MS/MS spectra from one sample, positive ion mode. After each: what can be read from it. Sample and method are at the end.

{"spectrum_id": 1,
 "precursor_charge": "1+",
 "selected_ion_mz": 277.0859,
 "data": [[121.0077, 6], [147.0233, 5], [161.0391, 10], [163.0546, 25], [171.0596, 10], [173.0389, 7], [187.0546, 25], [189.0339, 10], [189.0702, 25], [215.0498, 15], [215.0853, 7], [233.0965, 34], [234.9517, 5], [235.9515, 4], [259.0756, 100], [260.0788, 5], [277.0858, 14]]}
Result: Precursor ion composition C18H13O3+; no structure assigned. RT 2.7 min.
Fragment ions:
277.0858 = C18H13O3+ precursor
259.0756 = C18H11O2+ (H2O lost)
233.0965 = C17H13O+ (CO2 lost)
215.0853 = C17H11+ (CH2O3 lost)
189.0702 = C15H9+ (C3H4O3 lost)
163.0546 = C13H7+

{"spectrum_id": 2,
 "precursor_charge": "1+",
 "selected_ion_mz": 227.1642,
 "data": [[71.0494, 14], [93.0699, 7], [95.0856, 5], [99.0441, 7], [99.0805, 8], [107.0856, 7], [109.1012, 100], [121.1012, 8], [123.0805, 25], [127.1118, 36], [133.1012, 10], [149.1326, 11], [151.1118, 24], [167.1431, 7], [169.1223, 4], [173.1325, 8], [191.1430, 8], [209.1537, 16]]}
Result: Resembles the [M+H]+ spectrum of 6-[(2Z)-pent-2-en-1-yl]oxan-2-one (CCC=CCC1CCCC(=O)O1, m/z 169.1223); the precursor differs by +C3H6O. Formula C13H22O3, [M+H]+. The formula is firmer than the structure. RT 3.0 min.
Fragment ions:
209.1537 = C13H21O2+ (H2O lost)
191.1430 = C13H19O+ (2 H2O lost)
169.1223 = C10H17O2+ (C3H6O lost)
167.1431 = C11H19O+ (C2H4O2 lost)
151.1118 = C10H15O+ (C3H8O2 lost)
127.1118 = C8H15O+
123.0805 = C8H11O+
109.1012 = C8H13+
107.0856 = C8H11+
99.0441 = C5H7O2+
95.0856 = C7H11+
93.0699 = C7H9+
71.0494 = C4H7O+

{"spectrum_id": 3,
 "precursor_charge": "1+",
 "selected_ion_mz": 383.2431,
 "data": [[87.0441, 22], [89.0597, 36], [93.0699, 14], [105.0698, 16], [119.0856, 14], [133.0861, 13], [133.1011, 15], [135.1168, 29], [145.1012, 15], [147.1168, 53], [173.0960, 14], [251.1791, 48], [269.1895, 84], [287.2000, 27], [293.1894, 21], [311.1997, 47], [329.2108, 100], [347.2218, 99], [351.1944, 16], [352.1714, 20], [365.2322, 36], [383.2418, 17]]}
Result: C21H35O6+; most likely C21H34O6 as [M+H]+. No structure assigned. Confidence 0.97. RT 3.2 min.
Fragment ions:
383.2418 = C21H35O6+ precursor
365.2322 = C21H33O5+ (H2O lost)
347.2218 = C21H31O4+ (2 H2O lost)
329.2108 = C21H29O3+ (3 H2O lost)
311.1997 = C21H27O2+ (H8O4 lost)
293.1894 = C21H25O+ (H10O5 lost)
287.2000 = C19H27O2+ (C2H8O4 lost)
269.1895 = C19H25O+
251.1791 = C19H23+
173.0960 = C12H13O+
147.1168 = C11H15+
145.1012 = C11H13+
135.1168 = C10H15+
119.0856 = C9H11+
105.0698 = C8H9+
93.0699 = C7H9+
87.0441 = C4H7O2+

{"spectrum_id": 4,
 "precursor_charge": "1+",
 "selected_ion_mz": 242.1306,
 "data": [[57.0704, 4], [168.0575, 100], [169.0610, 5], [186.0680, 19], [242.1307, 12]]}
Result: [M+H]+ of C13H20ClNO: threo-Dihydrobupropion, CC(NC(C)(C)C)C(O)c1cccc(Cl)c1. Confidence 0.97. RT 3.4 min.
Possible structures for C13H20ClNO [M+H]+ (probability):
threo-Dihydrobupropion, CC(NC(C)(C)C)C(O)c1cccc(Cl)c1: 0.97
not listed: 0.03
Fragment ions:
242.1307 = C13H21ClNO+ precursor
186.0680 = C9H13ClNO+ from *NC(C)C(O)c1cccc(Cl)c1
168.0575 = C9H11ClN+ (C4H10O lost)
57.0704 = C4H9+ from *C(C)(C)C

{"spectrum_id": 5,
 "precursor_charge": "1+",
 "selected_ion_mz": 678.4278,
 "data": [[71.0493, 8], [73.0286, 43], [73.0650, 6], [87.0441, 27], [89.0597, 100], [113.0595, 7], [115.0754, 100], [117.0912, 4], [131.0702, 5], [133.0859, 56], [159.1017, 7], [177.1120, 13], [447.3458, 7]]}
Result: C30H64NO15+; most likely C30H60O15 as [M+NH4]+. No structure assigned. Confidence 0.97. RT 3.5 min.
Possible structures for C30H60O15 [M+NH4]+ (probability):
CCCC(=O)OCCOCCOCCOCCOCCOCCOCCOCCOCCOCCOCCOCCOCCO (in silico): 0.14
C=COCCOCCOCCOCCOCCOCCOCCOCCOCCOCCOCCOCCOCCOCCO: 0.11
CC(C)C(=O)OCCOCCOCCOCCOCCOCCOCCOCCOCCOCCOCCOCCOCCO (in silico): 0.04
not listed: 0.71
Fragment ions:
177.1120 = C8H17O4+
159.1017 = C8H15O3+
131.0702 = C6H11O3+
117.0912 = C6H13O2+
115.0754 = C6H11O2+
113.0595 = C6H9O2+
89.0597 = C4H9O2+
87.0441 = C4H7O2+
73.0650 = C4H9O+
73.0286 = C3H5O2+
71.0493 = C4H7O+

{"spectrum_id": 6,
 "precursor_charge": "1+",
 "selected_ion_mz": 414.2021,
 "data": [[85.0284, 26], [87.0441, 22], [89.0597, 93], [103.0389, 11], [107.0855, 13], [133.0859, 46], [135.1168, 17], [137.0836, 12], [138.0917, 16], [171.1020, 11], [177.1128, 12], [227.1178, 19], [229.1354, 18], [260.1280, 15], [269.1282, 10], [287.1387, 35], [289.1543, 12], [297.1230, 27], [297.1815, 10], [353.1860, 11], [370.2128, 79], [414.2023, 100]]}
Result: C22H28N3O5+; most likely C22H27N3O5 as [M+H]+. No structure assigned. Confidence 0.81. RT 3.5 min.
Possible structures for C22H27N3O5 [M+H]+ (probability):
COc1cc2c(=O)c(C(=O)O)cn(C3CC3)c2c(OC)c1N1CC2CCCNC2C1: 0.14
not listed: 0.86
Fragment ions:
414.2023 = C22H28N3O5+ precursor
370.2128 = C21H28N3O3+ (CO2 lost)
353.1860 = C21H25N2O3+ (CH3NO2 lost)
297.1230 = C17H17N2O3+
289.1543 = C16H21N2O3+
287.1387 = C16H19N2O3+
269.1282 = C16H17N2O2+
260.1280 = C15H18NO3+
227.1178 = C14H15N2O+
171.1020 = C9H15O3+
138.0917 = C8H12NO+
137.0836 = C8H11NO+•
135.1168 = C10H15+
107.0855 = C8H11+
103.0389 = C4H7O3+
87.0441 = C4H7O2+
85.0284 = C4H5O2+

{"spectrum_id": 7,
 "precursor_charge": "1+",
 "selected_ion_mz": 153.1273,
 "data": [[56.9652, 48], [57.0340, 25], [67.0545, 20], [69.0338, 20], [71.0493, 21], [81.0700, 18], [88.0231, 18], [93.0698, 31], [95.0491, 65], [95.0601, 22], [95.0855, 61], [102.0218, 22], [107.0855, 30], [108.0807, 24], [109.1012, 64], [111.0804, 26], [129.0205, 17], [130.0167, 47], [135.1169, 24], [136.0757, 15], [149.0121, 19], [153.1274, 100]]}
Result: Composition C10H17O+; not identified further. Confidence 1.00. RT 3.6 min.
Fragment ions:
153.1274 = C10H17O+ precursor
135.1169 = C10H15+ (H2O lost)
111.0804 = C7H11O+ (C3H6 lost)
109.1012 = C8H13+ (C2H4O lost)
107.0855 = C8H11+ (C2H6O lost)
95.0855 = C7H11+ (C3H6O lost)
95.0491 = C6H7O+ (C4H10 lost)
93.0698 = C7H9+ (C3H8O lost)
81.0700 = C6H9+ (C4H8O lost)
71.0493 = C4H7O+ (C6H10 lost)
69.0338 = C4H5O+ (C6H12 lost)
67.0545 = C5H7+ (C5H10O lost)
57.0340 = C3H5O+ (C7H12 lost)

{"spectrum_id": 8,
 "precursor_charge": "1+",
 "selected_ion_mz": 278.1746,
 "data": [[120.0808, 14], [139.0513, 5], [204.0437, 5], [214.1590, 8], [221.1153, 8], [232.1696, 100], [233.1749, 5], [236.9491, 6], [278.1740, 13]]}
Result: C16H24NO3+; most likely C16H23NO3 as [M+H]+. No structure assigned. Confidence 0.93. RT 3.6 min.
Possible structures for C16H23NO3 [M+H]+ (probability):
CCCCCC(=O)CNC(Cc1ccccc1)C(=O)O (in silico): 0.18
not listed: 0.82
Fragment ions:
278.1740 = C16H24NO3+ precursor
232.1696 = C15H22NO+ (CH2O2 lost)
214.1590 = C15H20N+ (CH2O2 + H2O lost)
120.0808 = C8H10N+

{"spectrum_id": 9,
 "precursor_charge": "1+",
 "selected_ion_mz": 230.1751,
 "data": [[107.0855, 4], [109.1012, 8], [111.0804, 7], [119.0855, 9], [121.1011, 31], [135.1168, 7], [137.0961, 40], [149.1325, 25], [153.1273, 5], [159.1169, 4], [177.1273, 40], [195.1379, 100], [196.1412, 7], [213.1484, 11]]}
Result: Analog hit: 2-((1S)-1-Hydroxypentyl)-4-methoxy-2,3-dihydropyran-6-one | CCCCC(O)C1CC(OC)=CC(=O)O1 | [M+NH4]+ | delta -1.9793 | +CH2 -O. Ion C12H24NO3+, neutral C12H20O3. The link is tentative. RT 3.8 min.
Fragment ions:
213.1484 = C12H21O3+ (NH3 lost)
195.1379 = C12H19O2+ (H2O + NH3 lost)
177.1273 = C12H17O+ (2 H2O + NH3 lost)
153.1273 = C10H17O+ (C2H7NO2 lost)
149.1325 = C11H17+ (CH7NO3 lost)
137.0961 = C9H13O+ (C3H11NO2 lost)
135.1168 = C10H15+ (C2H9NO3 lost)
121.1011 = C9H13+
119.0855 = C9H11+
111.0804 = C7H11O+
109.1012 = C8H13+
107.0855 = C8H11+

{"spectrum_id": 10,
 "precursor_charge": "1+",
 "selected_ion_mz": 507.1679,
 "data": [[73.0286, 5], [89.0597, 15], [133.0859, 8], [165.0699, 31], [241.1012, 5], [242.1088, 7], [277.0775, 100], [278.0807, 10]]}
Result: Composition C28H28ClN2O5+; not identified further. Likely class: Triphenyl compounds. Confidence 0.95. RT 4.2 min.
Fragment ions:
277.0775 = C19H14Cl+
241.1012 = C19H13+
165.0699 = C13H9+
73.0286 = C3H5O2+

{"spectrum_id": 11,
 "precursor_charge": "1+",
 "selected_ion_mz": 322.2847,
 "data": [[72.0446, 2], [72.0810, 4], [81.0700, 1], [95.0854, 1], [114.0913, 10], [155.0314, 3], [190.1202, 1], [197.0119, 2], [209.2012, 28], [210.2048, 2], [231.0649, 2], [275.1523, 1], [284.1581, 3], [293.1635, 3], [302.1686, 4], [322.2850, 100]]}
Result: Composition C19H36N3O+; not identified further. Confidence 0.97. RT 4.4 min.
Fragment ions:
322.2850 = C19H36N3O+ precursor
209.2012 = C13H25N2+
114.0913 = C6H12NO+
95.0854 = C7H11+
81.0700 = C6H9+
72.0810 = C4H10N+
72.0446 = C3H6NO+

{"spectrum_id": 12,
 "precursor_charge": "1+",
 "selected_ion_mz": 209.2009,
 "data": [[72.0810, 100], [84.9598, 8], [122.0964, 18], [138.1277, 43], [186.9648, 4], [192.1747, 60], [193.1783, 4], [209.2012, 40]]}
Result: Composition C13H25N2+; not identified further. Confidence 0.99. May be an in-source fragment of scan 11. RT 4.4 min.
Fragment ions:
209.2012 = C13H25N2+ precursor
192.1747 = C13H22N+ (NH3 lost)
138.1277 = C9H16N+ (C4H9N lost)
122.0964 = C8H12N+ (C5H13N lost)
72.0810 = C4H10N+

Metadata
Organism: Homo sapiens
MS platform: Q Exactive
Study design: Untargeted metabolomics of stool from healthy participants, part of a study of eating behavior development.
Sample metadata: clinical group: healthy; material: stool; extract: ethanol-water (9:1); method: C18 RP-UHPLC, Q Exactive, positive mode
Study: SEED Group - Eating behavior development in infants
